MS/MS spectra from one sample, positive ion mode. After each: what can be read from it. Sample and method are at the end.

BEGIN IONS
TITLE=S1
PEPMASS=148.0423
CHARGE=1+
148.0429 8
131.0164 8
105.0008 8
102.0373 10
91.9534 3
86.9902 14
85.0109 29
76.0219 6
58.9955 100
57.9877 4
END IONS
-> The ion is C5H10NO2S+. Likely class: Carboxylic acids and derivatives. Estimated probability 1.00. RT 4.2 min. Collision energy 53.

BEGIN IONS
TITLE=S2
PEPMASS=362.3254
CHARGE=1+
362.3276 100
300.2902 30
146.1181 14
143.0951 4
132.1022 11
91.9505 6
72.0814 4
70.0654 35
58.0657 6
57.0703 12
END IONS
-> The ion is C20H44NO4+. Likely class: Organonitrogen compounds. Estimated probability 0.93. RT 4.3 min. Collision energy 53.

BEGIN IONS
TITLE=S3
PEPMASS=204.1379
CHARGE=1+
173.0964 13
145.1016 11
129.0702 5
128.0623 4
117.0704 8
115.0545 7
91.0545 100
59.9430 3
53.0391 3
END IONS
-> The ion is C13H18NO+. Estimated probability 1.00. RT 5.0 min. Collision energy 53.

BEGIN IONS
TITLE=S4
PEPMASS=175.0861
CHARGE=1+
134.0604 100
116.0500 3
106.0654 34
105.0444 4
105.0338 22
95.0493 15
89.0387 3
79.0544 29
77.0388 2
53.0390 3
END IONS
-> The ion is C10H11N2O+. Estimated probability 0.99. RT 4.5 min. Collision energy 53.

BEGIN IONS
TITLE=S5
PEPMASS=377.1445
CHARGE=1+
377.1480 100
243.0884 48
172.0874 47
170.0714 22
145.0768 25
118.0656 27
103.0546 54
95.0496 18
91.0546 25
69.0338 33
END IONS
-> Tentative: Riboflavin (C17H20N4O6, [M+H]+), Cc1cc2nc3c(=O)[nH]c(=O)nc-3n(CC(O)C(O)C(O)CO)c2cc1C, or a close isomer. Belongs to Pteridines and derivatives. RT 5.2 min. Collision energy 53.

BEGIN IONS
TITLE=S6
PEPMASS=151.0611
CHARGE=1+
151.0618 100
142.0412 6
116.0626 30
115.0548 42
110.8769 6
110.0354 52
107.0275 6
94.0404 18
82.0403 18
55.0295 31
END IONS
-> The ion is C6H7N4O+. Estimated probability 1.00. RT 3.7 min. Collision energy 53.

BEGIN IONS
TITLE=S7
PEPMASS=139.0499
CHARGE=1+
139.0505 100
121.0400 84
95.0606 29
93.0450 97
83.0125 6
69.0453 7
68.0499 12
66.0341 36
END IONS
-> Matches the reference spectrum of Urocanic acid. Formula C6H6N2O2, ion [M+H]+, structure O=C(O)C=Cc1cnc[nH]1. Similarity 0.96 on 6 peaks. RT 4.7 min. Collision energy 53.

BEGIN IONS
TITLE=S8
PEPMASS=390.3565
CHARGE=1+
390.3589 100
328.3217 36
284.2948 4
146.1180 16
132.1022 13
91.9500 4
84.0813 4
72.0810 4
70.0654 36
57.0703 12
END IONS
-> Tentative composition C22H48NO4+. Estimated probability 0.65. RT 4.2 min. Collision energy 53.

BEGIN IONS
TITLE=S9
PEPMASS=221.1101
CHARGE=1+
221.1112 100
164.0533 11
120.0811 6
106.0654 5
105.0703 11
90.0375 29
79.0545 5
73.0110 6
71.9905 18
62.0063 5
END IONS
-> [M+H]+, C12H16N2S, Cc1cccc(C)c1NC1=NCCCS1, Xylazine [level 2]. RT 4.8 min. Collision energy 53.

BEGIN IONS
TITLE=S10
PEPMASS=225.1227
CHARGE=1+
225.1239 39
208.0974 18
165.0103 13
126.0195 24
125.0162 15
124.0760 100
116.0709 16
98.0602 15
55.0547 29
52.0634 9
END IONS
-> The ion is C11H17N2O3+. Estimated probability 0.99. RT 4.9 min. Collision energy 53.

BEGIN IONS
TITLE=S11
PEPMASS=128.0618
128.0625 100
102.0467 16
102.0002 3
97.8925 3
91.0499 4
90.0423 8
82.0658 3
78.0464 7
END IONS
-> No confident match or formula. RT 4.2 min. Collision energy 53.

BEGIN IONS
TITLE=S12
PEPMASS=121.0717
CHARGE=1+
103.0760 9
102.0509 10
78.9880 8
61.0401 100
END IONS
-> The ion is C2H9N4O2+. Estimated probability 0.95. RT 3.5 min. Collision energy 53.

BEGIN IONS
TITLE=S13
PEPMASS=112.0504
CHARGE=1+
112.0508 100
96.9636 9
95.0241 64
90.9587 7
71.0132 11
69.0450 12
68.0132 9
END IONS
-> Ion C4H6N3O+, likely [M+H]+ of C4H5N3O; structure open. Estimated probability 0.98. RT 4.0 min. Collision energy 53.
Structure candidates for C4H5N3O [M+H]+, most likely first: Cytosine, N=c1ccnc(O)[nH]1 33% | something else 67%

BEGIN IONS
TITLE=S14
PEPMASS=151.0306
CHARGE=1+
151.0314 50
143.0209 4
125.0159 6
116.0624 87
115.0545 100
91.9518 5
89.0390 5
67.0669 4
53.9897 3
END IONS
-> The ion is C9H8Cl+. Estimated probability 0.99. RT 4.2 min. Collision energy 53.

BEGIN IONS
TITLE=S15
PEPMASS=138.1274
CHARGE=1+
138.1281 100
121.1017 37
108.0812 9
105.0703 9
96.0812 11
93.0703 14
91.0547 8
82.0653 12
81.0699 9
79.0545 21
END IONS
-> The ion is C9H16N+. Estimated probability 1.00. RT 4.6 min. Collision energy 53.

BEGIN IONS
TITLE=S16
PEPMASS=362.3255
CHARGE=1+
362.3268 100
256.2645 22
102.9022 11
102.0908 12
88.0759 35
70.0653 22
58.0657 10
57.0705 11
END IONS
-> The ion is C20H44NO4+. Likely class: Organonitrogen compounds. Estimated probability 1.00. RT 4.7 min. Collision energy 53.

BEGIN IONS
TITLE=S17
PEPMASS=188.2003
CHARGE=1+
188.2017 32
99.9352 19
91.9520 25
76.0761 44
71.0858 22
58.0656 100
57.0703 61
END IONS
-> Ion C11H26NO+, likely [M+H]+ of C11H25NO; structure open. Likely class: Organonitrogen compounds. Estimated probability 0.98. RT 4.4 min. Collision energy 53.

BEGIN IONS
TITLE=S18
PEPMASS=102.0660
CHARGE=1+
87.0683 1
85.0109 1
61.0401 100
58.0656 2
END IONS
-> The ion is C3H8N3O+. Estimated probability 1.00. RT 4.5 min. Collision energy 53.

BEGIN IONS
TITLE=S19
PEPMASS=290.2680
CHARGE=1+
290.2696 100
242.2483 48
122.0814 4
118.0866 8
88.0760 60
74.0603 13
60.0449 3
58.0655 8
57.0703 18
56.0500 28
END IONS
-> The ion is C16H36NO3+. Likely class: Organonitrogen compounds. Estimated probability 0.99. RT 4.8 min. Collision energy 53.

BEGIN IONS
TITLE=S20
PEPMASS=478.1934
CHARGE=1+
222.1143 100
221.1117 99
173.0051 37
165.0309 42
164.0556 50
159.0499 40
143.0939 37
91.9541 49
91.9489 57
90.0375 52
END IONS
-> No confident match or formula. RT 3.9 min. Collision energy 53.

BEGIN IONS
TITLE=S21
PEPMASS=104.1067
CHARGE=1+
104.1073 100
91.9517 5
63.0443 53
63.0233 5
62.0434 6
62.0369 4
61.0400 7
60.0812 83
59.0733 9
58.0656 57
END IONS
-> Choline, C[N+](C)(C)CCO; C5H14NO, [M]+. No standard was run. Likely class: Organonitrogen compounds. Estimated probability 0.91. RT 3.6 min. Collision energy 53.
Structure candidates for C5H14NO [M]+, most likely first: Choline, C[N+](C)(C)CCO 91% | something else 9%

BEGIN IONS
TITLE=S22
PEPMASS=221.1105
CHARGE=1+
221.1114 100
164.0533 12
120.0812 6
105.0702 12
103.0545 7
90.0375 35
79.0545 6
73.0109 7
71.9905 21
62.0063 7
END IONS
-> Putatively Xylazine (C12H16N2S, [M+H]+): c1ccc(C)c(NC2=NCCCS2)c1C. Class: Benzenoids / Benzene and substituted derivatives. Possibly an in-source product of S20. RT 4.0 min. Collision energy 53.

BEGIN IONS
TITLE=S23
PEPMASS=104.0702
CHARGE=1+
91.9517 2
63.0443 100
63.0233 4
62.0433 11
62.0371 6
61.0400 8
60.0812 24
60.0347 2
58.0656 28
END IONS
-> The ion is C4H10NO2+. Estimated probability 0.91. RT 3.6 min. Collision energy 53.

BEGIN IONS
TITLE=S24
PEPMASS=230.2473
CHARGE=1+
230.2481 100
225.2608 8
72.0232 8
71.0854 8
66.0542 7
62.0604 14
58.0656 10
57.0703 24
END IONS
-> The ion is C14H32NO+. Estimated probability 0.98. RT 4.5 min. Collision energy 53.

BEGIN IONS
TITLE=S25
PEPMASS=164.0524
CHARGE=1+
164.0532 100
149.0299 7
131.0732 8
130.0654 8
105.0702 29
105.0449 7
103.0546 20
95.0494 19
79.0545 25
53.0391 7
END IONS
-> The ion is C9H10NS+. Estimated probability 0.97. RT 3.9 min. Collision energy 53.

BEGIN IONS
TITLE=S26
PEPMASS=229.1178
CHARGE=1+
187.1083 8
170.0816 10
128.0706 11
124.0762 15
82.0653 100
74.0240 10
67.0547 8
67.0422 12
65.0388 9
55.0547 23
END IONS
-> The ion is C10H17N2O4+. Likely class: Carboxylic acids and derivatives. Estimated probability 1.00. RT 5.1 min. Collision energy 53.

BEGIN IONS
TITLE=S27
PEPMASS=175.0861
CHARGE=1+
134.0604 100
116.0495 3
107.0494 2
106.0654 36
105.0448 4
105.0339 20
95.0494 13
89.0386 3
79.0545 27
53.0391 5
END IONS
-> The ion is C10H11N2O+. Estimated probability 0.99. RT 4.9 min. Collision energy 53.

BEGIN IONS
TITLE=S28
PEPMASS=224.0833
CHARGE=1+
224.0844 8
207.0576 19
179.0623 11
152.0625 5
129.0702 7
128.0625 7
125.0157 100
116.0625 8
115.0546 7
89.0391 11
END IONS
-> The ion is C12H15ClNO+. Likely class: Benzene and substituted derivatives. Estimated probability 1.00. RT 4.3 min. Collision energy 53.

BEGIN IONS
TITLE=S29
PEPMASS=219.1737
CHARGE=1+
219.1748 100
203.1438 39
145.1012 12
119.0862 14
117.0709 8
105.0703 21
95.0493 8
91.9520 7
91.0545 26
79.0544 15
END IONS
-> The ion is C15H23O+. Estimated probability 1.00. RT 3.6 min. Collision energy 53.

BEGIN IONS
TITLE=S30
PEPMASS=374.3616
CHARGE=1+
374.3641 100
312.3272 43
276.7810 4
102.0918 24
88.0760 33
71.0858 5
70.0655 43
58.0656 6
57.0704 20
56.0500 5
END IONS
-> The ion is C22H48NO3+. Estimated probability 1.00. RT 4.2 min. Collision energy 53.

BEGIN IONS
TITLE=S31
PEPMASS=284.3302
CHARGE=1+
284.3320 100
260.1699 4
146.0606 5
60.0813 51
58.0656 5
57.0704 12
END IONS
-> The ion is C19H42N+. Likely class: Organonitrogen compounds. Estimated probability 1.00. RT 3.5 min. Collision energy 53.

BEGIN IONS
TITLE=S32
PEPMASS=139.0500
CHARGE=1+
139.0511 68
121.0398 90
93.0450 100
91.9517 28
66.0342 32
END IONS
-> Ion C6H7N2O2+, likely [M+H]+ of C6H6N2O2; structure open. Estimated probability 0.99. RT 5.0 min. Collision energy 53.
Structure candidates for C6H6N2O2 [M+H]+, most likely first: Urocanic acid, O=C(O)C=Cc1cnc[nH]1 28% | 2-aminonicotinic acid, Nc1ncccc1C(=O)O 9% | something else 63%

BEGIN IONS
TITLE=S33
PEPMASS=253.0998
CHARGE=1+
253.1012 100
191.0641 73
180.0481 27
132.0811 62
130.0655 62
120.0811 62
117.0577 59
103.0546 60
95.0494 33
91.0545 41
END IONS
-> Ion C12H17N2O2S+, likely [M+H]+ of C12H16N2O2S; structure open. Estimated probability 0.92. RT 4.6 min. Collision energy 53.

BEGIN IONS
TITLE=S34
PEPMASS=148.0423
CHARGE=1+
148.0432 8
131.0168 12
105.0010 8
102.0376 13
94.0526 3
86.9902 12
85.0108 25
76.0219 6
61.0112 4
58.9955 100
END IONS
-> The ion is C5H10NO2S+. Likely class: Carboxylic acids and derivatives. Estimated probability 1.00. RT 3.7 min. Collision energy 53.

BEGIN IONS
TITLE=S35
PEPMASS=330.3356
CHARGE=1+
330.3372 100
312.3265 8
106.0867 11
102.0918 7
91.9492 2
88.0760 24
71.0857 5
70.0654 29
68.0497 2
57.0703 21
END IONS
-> The ion is C20H44NO2+. Estimated probability 1.00. RT 4.2 min. Collision energy 53.

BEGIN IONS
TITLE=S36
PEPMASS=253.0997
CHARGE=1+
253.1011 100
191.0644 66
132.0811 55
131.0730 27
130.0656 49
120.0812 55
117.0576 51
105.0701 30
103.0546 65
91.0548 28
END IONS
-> Ion C12H17N2O2S+, likely [M+H]+ of C12H16N2O2S; structure open. Estimated probability 0.92. RT 4.2 min. Collision energy 53.

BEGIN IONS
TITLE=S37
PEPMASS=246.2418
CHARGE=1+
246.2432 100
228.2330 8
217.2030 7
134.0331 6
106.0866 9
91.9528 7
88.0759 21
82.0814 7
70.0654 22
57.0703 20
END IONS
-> The ion is C14H32NO2+. Estimated probability 1.00. RT 4.5 min. Collision energy 53.

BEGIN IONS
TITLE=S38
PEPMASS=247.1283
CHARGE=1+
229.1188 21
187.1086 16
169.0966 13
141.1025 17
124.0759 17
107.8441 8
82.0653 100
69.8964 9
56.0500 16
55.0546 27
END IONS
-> Ion C10H19N2O5+, likely [M+H]+ of C10H18N2O5; structure open. Likely class: Carboxylic acids and derivatives. Estimated probability 0.95. RT 5.1 min. Collision energy 53.

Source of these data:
Sample origin: Rattus norvegicus
MS platform: Thermo Q Exactive Orbitrap
Material: serum
Dose: 15 mg/kg/day
Health: control (group housed)
Time: 3 weeks treatment
Treatment: fluoxetine
Sample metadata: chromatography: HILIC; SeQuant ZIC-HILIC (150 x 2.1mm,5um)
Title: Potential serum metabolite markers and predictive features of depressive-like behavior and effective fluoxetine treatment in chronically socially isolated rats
